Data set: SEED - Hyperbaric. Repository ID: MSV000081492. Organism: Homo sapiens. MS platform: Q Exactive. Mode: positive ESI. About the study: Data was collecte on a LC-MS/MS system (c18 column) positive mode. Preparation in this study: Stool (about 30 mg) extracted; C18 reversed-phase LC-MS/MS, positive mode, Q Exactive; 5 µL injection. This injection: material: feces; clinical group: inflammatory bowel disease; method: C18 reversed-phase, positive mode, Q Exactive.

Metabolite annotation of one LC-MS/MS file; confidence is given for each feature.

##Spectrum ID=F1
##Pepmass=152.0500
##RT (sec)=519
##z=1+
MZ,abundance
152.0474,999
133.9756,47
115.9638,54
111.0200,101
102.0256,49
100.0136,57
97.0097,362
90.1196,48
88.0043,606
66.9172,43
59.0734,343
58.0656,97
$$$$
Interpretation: No annotation.

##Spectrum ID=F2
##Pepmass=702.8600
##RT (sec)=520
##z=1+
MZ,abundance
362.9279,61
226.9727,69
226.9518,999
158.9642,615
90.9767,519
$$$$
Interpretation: Not annotated.

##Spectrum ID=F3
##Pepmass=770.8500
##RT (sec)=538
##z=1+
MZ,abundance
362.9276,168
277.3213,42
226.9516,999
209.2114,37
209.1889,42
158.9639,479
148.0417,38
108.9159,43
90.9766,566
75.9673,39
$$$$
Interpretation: Unknown.

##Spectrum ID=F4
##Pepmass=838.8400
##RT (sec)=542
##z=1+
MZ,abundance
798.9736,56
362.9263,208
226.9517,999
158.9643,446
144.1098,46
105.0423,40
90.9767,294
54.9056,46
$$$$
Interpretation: Not annotated.

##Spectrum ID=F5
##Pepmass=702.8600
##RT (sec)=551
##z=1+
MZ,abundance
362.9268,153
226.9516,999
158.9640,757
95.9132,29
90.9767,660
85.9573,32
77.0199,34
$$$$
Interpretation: No confident match or formula.

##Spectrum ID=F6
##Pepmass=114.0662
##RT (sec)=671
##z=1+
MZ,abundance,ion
114.0663,999,precursor
104.0820,29,
86.0713,101,C3H8N3+
58.0656,17,C3H8N+
$$$$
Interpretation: Ion C4H8N3O+, likely [M+H]+ of C4H7N3O; structure open. Confidence 0.98.
Ranked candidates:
0.34 Creatinine, CN1CC(=O)NC1=N as [M+H]+
0.09 Creatine, CN(CC(=O)O)C(=N)N as [M+H-H2O]+
0.05 5,6-dihydro-2H-1,2,4-triazine-1-carbaldehyde, O=CN1CCN=CN1 as [M+H]+
0.52 other

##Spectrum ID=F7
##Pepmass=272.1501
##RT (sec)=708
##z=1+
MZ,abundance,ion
272.1492,999,precursor
254.1398,125,C14H16N5+
231.1449,41,
231.1240,231,C12H15N4O+
230.1401,541,C12H16N5+
213.1138,112,C12H13N4+
189.1130,98,C10H13N4+
184.8889,145,
175.0884,26,
172.0871,58,C10H10N3+
168.0658,29,
149.0713,39,C8H9N2O+
148.0872,122,C8H10N3+
124.0871,245,C6H10N3+
123.9061,30,
107.0609,27,C6H7N2+
77.9434,24,
$$$$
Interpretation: Composition C14H18N5O+; not identified further. Another ion of the same compound would help confirm this. Confidence 0.94.
